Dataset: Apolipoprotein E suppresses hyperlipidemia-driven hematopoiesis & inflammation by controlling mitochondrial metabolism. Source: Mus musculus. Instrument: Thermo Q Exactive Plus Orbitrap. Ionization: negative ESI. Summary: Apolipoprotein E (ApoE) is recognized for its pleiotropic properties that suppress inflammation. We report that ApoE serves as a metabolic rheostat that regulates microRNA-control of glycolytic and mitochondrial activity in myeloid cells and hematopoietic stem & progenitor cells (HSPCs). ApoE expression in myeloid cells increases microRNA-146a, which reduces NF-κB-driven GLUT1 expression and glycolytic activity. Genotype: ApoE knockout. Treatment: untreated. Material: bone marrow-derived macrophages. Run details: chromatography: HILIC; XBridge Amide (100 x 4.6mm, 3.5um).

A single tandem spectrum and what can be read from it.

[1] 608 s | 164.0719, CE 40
50.080 19.6; 60.971 23.8; 63.962 34.8; 72.009 42.6 <C2H2NO2->; 147.045 100.0 <C9H7O2->; 164.071 33.3 <precursor>
ID: Likely formula C9H11NO2 ([M-H]-, ion C9H10NO2-). Confidence 0.98.
Ranked candidates for C9H11NO2 [M-H]-: Phenylalanine, NC(Cc1ccccc1)C(=O)O 0.41; other 0.59
